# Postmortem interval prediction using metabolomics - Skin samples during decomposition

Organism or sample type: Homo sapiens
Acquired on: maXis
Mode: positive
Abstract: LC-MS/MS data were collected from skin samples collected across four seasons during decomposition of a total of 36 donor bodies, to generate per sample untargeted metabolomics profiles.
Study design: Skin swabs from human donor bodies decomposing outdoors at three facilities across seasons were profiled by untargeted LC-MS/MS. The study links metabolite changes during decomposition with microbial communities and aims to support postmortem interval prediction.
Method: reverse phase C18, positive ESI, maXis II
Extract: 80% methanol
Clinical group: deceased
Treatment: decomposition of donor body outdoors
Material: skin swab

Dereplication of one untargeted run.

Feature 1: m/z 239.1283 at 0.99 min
83.0851 / 12 C6H11+
95.0055 / 13
95.0872 / 20 C7H11+
105.0333 / 43 C7H5O+
106.0396 / 13
117.0908 / 40 C6H13O2+
163.0772 / 100 C10H11O2+ (loss of C3H8O2)
164.0605 / 7
164.0819 / 19
181.0721 / 12
223.1008 / 20
239.1306 / 25 C13H19O4+ precursor
Interpretation: Ion C13H19O4+, likely [M+H]+ of C13H18O4; structure open. Likely class: Benzene and substituted derivatives.
Chance of each structure for C13H18O4 [M+H]+: 1-(2-hydroxypropoxy)propan-2-yl benzoate, CC(O)COCC(C)OC(=O)c1ccccc1 (30%); 3-(3-hydroxypropoxy)propyl benzoate, O=C(OCCCOCCCO)c1ccccc1 (12%); 2-(2-hydroxypropoxy)propyl benzoate, CC(O)COC(C)COC(=O)c1ccccc1 (6%); 1-(1-hydroxypropan-2-yloxy)propan-2-yl benzoate, CC(CO)OCC(C)OC(=O)c1ccccc1 (6%); 2-(1-hydroxypropan-2-yloxy)propyl benzoate, CC(CO)OC(C)COC(=O)c1ccccc1 (3%); not listed (43%)

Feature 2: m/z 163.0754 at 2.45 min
103.0580 / 7
105.0350 / 43 C7H5O+ (loss of C3H6O)
163.0773 / 100 C10H11O2+ precursor
Interpretation: Ion C10H11O2+, likely [M+H]+ of C10H10O2; structure open.
Chance of each structure for C10H10O2 [M+H]+: Benzoylacetone, CC(=O)CC(=O)c1ccccc1 (9%); [6-(2-methoxyethenyl)cyclohexa-2,4-dien-1-ylidene]methanone, COC=CC1C=CC=CC1=C=O (6%); Allyl benzoate, C=CCOC(=O)c1ccccc1 (5%); not listed (80%)

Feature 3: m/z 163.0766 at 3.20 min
103.0558 / 11 C8H7+ (loss of C2H4O2)
105.0326 / 61 C7H5O+ (loss of C3H6O)
163.0757 / 100 C10H11O2+ precursor
Interpretation: Ion C10H11O2+, likely [M+H]+ of C10H10O2; structure open.
Chance of each structure for C10H10O2 [M+H]+: Benzoylacetone, CC(=O)CC(=O)c1ccccc1 (9%); [6-(2-methoxyethenyl)cyclohexa-2,4-dien-1-ylidene]methanone, COC=CC1C=CC=CC1=C=O (6%); Allyl benzoate, C=CCOC(=O)c1ccccc1 (5%); not listed (80%)

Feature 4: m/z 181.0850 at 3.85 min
105.0345 / 15 C7H5O+ (loss of C3H8O2)
123.0452 / 14 C7H7O2+ (loss of C3H6O)
125.0544 / 3
163.1203 / 15
181.0866 / 100 C10H13O3+ precursor
Interpretation: Ion C10H13O3+, likely [M+H]+ of C10H12O3; structure open.
Chance of each structure for C10H12O3 [M+H]+: 2-hydroxypropyl benzoate, CC(O)COC(=O)c1ccccc1 (37%); 1-hydroxypropan-2-yl benzoate, CC(CO)OC(=O)c1ccccc1 (10%); 3-hydroxypropyl benzoate, O=C(OCCCO)c1ccccc1 (4%); not listed (49%)

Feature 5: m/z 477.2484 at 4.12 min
105.0309 / 7
117.0925 / 24 C6H13O2+
118.0940 / 4
163.0763 / 100 C10H11O2+
164.0783 / 9
239.1277 / 81 C13H19O4+
240.1322 / 12
261.1096 / 3
Interpretation: Composition C26H37O8+; not identified further. Likely class: Benzene and substituted derivatives.

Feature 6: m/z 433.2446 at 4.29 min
93.0732 / 4
125.0964 / 13 C8H13O+
143.0423 / 6
171.1051 / 16
189.1144 / 10 C9H17O4+
193.0752 / 4
221.1115 / 3
227.0939 / 10 C11H15O5+
227.1304 / 38 C12H19O4+
228.1354 / 9
231.0738 / 4
232.1212 / 4
245.0635 / 6 C10H13O7+
245.1399 / 100 C12H21O5+
246.1029 / 4
246.1429 / 15
261.1023 / 4
272.2164 / 4
275.0857 / 7
299.1657 / 4
397.2229 / 14 C21H33O7+ (loss of 2 H2O)
398.2081 / 5
413.2138 / 4
415.1891 / 11
415.2274 / 27
416.2430 / 17
417.2255 / 5
431.2356 / 4
Interpretation: Tentative composition C21H37O9+.

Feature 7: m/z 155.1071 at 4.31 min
93.0570 / 3
95.0866 / 9 C7H11+ (loss of C2H4O2)
109.1021 / 100 C8H13+ (loss of CH2O2)
110.0984 / 6
137.0983 / 18
138.0992 / 3
155.1055 / 43 C9H15O2+ precursor
Interpretation: Ion C9H15O2+, likely [M+H]+ of C9H14O2; structure open.
Chance of each structure for C9H14O2 [M+H]+: 2-nonen-4-olide, CCCCCC1C=CC(=O)O1 (43%); 2-butan-2-yl-2,3-dihydropyran-6-one, CCC(C)C1CC=CC(=O)O1 (5%); 2-butyl-3-methyl-2H-furan-5-one, CCCCC1OC(=O)C=C1C (3%); not listed (49%)

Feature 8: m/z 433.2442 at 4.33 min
125.0981 / 12
171.1023 / 13 C9H15O3+
189.1132 / 30 C9H17O4+
227.1290 / 91 C12H19O4+
228.1330 / 18
245.1397 / 62 C12H21O5+
246.1436 / 11
397.2226 / 31 C21H33O7+ (loss of 2 H2O)
398.2297 / 8
415.2320 / 100 C21H35O8+ (loss of H2O)
416.2427 / 22
433.2495 / 5
Interpretation: Tentative composition C21H37O9+.

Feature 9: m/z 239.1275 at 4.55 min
105.0147 / 5
105.0342 / 21 C7H5O+
106.0408 / 5
117.0909 / 19 C6H13O2+
119.0700 / 3
138.9769 / 4
153.0064 / 5
161.1012 / 3
163.0065 / 4
163.0438 / 8
163.0766 / 100 C10H11O2+ (loss of C3H8O2)
164.0810 / 7
181.1223 / 4
185.1175 / 3
223.1701 / 4
Interpretation: Ion C13H19O4+, likely [M+H]+ of C13H18O4; structure open. Likely class: Benzene and substituted derivatives.
Chance of each structure for C13H18O4 [M+H]+: 1-(2-hydroxypropoxy)propan-2-yl benzoate, CC(O)COCC(C)OC(=O)c1ccccc1 (30%); 3-(3-hydroxypropoxy)propyl benzoate, O=C(OCCCOCCCO)c1ccccc1 (12%); 2-(2-hydroxypropoxy)propyl benzoate, CC(O)COC(C)COC(=O)c1ccccc1 (6%); 1-(1-hydroxypropan-2-yloxy)propan-2-yl benzoate, CC(CO)OCC(C)OC(=O)c1ccccc1 (6%); 2-(1-hydroxypropan-2-yloxy)propyl benzoate, CC(CO)OC(C)COC(=O)c1ccccc1 (3%); not listed (43%)

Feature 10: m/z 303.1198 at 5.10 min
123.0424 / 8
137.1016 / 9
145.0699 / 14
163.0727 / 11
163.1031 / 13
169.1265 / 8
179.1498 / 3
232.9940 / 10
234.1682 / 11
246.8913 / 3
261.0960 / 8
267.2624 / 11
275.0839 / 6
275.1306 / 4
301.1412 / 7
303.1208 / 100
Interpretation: No annotation.

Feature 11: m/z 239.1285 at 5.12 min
100.1053 / 5
105.0017 / 6
105.0349 / 48 C7H5O+
117.0936 / 19
123.0434 / 10 C7H7O2+
137.1040 / 5
163.0752 / 100 C10H11O2+ (loss of C3H8O2)
222.1555 / 5
Interpretation: Ion C13H19O4+, likely [M+H]+ of C13H18O4; structure open. Likely class: Benzene and substituted derivatives.

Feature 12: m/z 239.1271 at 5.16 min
95.0868 / 5 C7H11+
99.0809 / 9 C6H11O+
105.0215 / 13
105.0363 / 14
123.0455 / 7 C7H7O2+
129.0478 / 8
135.0363 / 5
160.9775 / 7
163.0760 / 100 C10H11O2+ (loss of C3H8O2)
164.0452 / 7
164.0824 / 6
181.0876 / 4 C10H13O3+ (loss of C3H6O)
193.1211 / 7 C12H17O2+ (loss of CH2O2)
203.0919 / 4
217.1067 / 7
221.1181 / 6 C13H17O3+ (loss of H2O)
233.1097 / 6
Interpretation: Ion C13H19O4+, likely [M+H]+ of C13H18O4; structure open.
Chance of each structure for C13H18O4 [M+H]+: 1-(2-hydroxypropoxy)propan-2-yl benzoate, CC(O)COCC(C)OC(=O)c1ccccc1 (14%); 1-(1-hydroxypropan-2-yloxy)propan-2-yl benzoate, CC(CO)OCC(C)OC(=O)c1ccccc1 (8%); not listed (78%)

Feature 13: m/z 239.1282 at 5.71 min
91.0531 / 5 C7H7+
95.0857 / 8 C7H11+
105.0326 / 45 C7H5O+
117.0914 / 12 C6H13O2+
123.0295 / 5
161.0964 / 7 C11H13O+ (loss of C2H6O3)
163.0765 / 100 C10H11O2+ (loss of C3H8O2)
164.0777 / 15
178.0594 / 6
207.0997 / 5 C12H15O3+ (loss of CH4O)
221.1715 / 6
Interpretation: Ion C13H19O4+, likely [M+H]+ of C13H18O4; structure open. Likely class: Benzene and substituted derivatives.
Chance of each structure for C13H18O4 [M+H]+: 1-(2-hydroxypropoxy)propan-2-yl benzoate, CC(O)COCC(C)OC(=O)c1ccccc1 (30%); 3-(3-hydroxypropoxy)propyl benzoate, O=C(OCCCOCCCO)c1ccccc1 (12%); 2-(2-hydroxypropoxy)propyl benzoate, CC(O)COC(C)COC(=O)c1ccccc1 (6%); 1-(1-hydroxypropan-2-yloxy)propan-2-yl benzoate, CC(CO)OCC(C)OC(=O)c1ccccc1 (6%); 2-(1-hydroxypropan-2-yloxy)propyl benzoate, CC(CO)OC(C)COC(=O)c1ccccc1 (3%); not listed (43%)

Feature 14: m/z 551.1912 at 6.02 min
105.0346 / 13 C7H5O+
149.0607 / 100 C9H9O2+
150.0647 / 9
193.0865 / 59 C11H13O3+
194.0910 / 10
341.1048 / 23 C19H17O6+
342.1082 / 4
Interpretation: Ion C30H31O10+, likely [M+H]+ of C30H30O10; structure open.
Chance of each structure for C30H30O10 [M+H]+: O=C(OCCOCCOC(=O)c1ccccc1C(=O)OCCOCCOC(=O)c1ccccc1)c1ccccc1 (in silico) (22%); not listed (78%)

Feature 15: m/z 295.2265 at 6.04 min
91.0531 / 8 C7H7+
93.0661 / 8
97.0533 / 8
99.0776 / 13
109.0856 / 8
121.0943 / 7
125.0971 / 7 C8H13O+
135.0963 / 6
135.1174 / 24 C10H15+
145.0247 / 6
147.1180 / 6 C11H15+
152.1075 / 8
154.0797 / 6
167.1133 / 9
167.1363 / 8
179.1441 / 34 C12H19O+
183.1462 / 9
189.1210 / 17
205.1860 / 6
215.0274 / 19
216.0004 / 7
253.0035 / 6
277.2154 / 100 C18H29O2+ (loss of H2O)
278.1932 / 12
278.2263 / 29
279.2228 / 14
293.2072 / 14
295.2272 / 52 C18H31O3+ precursor
Interpretation: Composition C18H31O3+; not identified further.

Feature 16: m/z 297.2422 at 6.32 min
95.0863 / 9 C7H11+
109.1020 / 10 C8H13+
123.1197 / 9
127.1110 / 4 C8H15O+
135.1187 / 4
169.1235 / 51 C10H17O2+
170.1269 / 7
209.1535 / 3
261.2184 / 4
279.2324 / 100 C18H31O2+ (loss of H2O)
280.2345 / 21
297.2392 / 10 C18H33O3+ precursor
Interpretation: Composition C18H33O3+; not identified further.

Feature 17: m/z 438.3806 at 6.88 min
99.1210 / 3
127.1563 / 3
133.0870 / 20
177.1107 / 6
195.0840 / 4
202.1307 / 3
203.1162 / 4
211.8941 / 3
239.1504 / 30 C10H23O6+
240.1397 / 5
251.1733 / 4
281.2509 / 5
333.2670 / 3
341.0882 / 3
359.3026 / 4
377.2815 / 3
377.3395 / 4
378.3043 / 4
403.3395 / 3
408.2690 / 4
419.3275 / 6
421.3482 / 100 C23H49O6+ (loss of NH3)
421.4368 / 3
422.3526 / 41
423.2476 / 4
423.3521 / 5
436.3718 / 5
438.3799 / 14 C23H52NO6+ precursor
Interpretation: Composition C23H52NO6+; not identified further. Likely class: Organooxygen compounds.

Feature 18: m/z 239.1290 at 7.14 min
105.0327 / 12 C7H5O+
125.0594 / 17 C7H9O2+
143.1428 / 12
163.0416 / 17
163.0746 / 100 C10H11O2+ (loss of C3H8O2)
164.0779 / 26
215.1755 / 14
219.1868 / 3
223.1494 / 8
239.1315 / 8
Interpretation: Ion C13H19O4+, likely [M+H]+ of C13H18O4; structure open. Likely class: Benzene and substituted derivatives.
Chance of each structure for C13H18O4 [M+H]+: 1-(2-hydroxypropoxy)propan-2-yl benzoate, CC(O)COCC(C)OC(=O)c1ccccc1 (30%); 3-(3-hydroxypropoxy)propyl benzoate, O=C(OCCCOCCCO)c1ccccc1 (12%); 2-(2-hydroxypropoxy)propyl benzoate, CC(O)COC(C)COC(=O)c1ccccc1 (6%); 1-(1-hydroxypropan-2-yloxy)propan-2-yl benzoate, CC(CO)OCC(C)OC(=O)c1ccccc1 (6%); 2-(1-hydroxypropan-2-yloxy)propyl benzoate, CC(CO)OC(C)COC(=O)c1ccccc1 (3%); not listed (43%)

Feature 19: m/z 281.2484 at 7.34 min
83.0852 / 17 C6H11+
95.0868 / 9 C7H11+
97.0676 / 20
97.0853 / 9
97.1027 / 29 C7H13+
109.0992 / 9
111.1180 / 43 C8H15+
119.0825 / 9
125.1307 / 29
139.1165 / 15
139.1484 / 8 C10H19+
147.1227 / 14
151.1126 / 10 C10H15O+
163.1479 / 14 C12H19+
165.1311 / 18
169.1318 / 10
179.1412 / 25 C12H19O+
183.1398 / 15 C11H19O2+ (loss of C7H14)
185.1530 / 12 C11H21O2+ (loss of C7H12)
193.1527 / 11
205.2019 / 10
211.1680 / 10 C13H23O2+ (loss of C5H10)
245.2260 / 80 C18H29+ (loss of 2 H2O)
263.1992 / 14
263.2396 / 100 C18H31O+ (loss of H2O)
264.2411 / 11
265.2509 / 10
279.2300 / 8
Interpretation: Composition C18H33O2+; not identified further. Likely class: Fatty Acyls.

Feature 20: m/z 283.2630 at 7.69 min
97.1008 / 10 C7H13+
107.0854 / 13 C8H11+
109.1010 / 11 C8H13+
111.1188 / 13
115.0770 / 13 C6H11O2+
121.1062 / 9
123.1197 / 10
125.0981 / 10
129.0937 / 17
135.1180 / 10 C10H15+
139.1149 / 15
143.1108 / 10
157.1222 / 12 C9H17O2+
163.1477 / 15
167.1481 / 13
177.1624 / 12
178.1705 / 10
181.1549 / 14
191.1754 / 10
199.1739 / 12
209.1866 / 11
213.1849 / 12 C13H25O2+ (loss of C5H10)
247.2415 / 60 C18H31+ (loss of 2 H2O)
248.2461 / 18
265.2518 / 100 C18H33O+ (loss of H2O)
266.2270 / 10
266.2592 / 17
283.2639 / 33 C18H35O2+ precursor
Interpretation: Composition C18H35O2+; not identified further.

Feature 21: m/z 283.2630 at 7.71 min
97.0664 / 11 C6H9O+
97.1025 / 18 C7H13+
109.1007 / 11 C8H13+
111.1147 / 11
121.1026 / 15 C9H13+
125.0963 / 9 C8H13O+
129.0922 / 11 C7H13O2+
135.1177 / 10 C10H15+
139.1116 / 19 C9H15O+
143.1052 / 9 C8H15O2+
149.1340 / 15 C11H17+
153.1286 / 13 C10H17O+
163.1491 / 18
167.1419 / 16 C11H19O+
171.1372 / 17 C10H19O2+
181.1607 / 16 C12H21O+
185.1526 / 12 C11H21O2+ (loss of C7H14)
191.1789 / 12
195.1734 / 15 C13H23O+ (loss of C5H12O)
199.1715 / 12 C12H23O2+ (loss of C6H12)
209.1907 / 15 C14H25O+ (loss of C4H10O)
213.1836 / 9 C13H25O2+ (loss of C5H10)
227.2038 / 8
247.2428 / 55 C18H31+ (loss of 2 H2O)
248.2426 / 11
265.2529 / 100 C18H33O+ (loss of H2O)
266.2576 / 18
283.2632 / 39 C18H35O2+ precursor
Interpretation: Composition C18H35O2+; not identified further.

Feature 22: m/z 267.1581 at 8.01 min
151.1109 / 5 C10H15O+
165.0907 / 27 C10H13O2+
209.0831 / 19 C11H13O4+ (loss of C4H10)
235.0131 / 21
249.8044 / 7
267.1578 / 100 C15H23O4+ precursor
Interpretation: Composition C15H23O4+; not identified further.
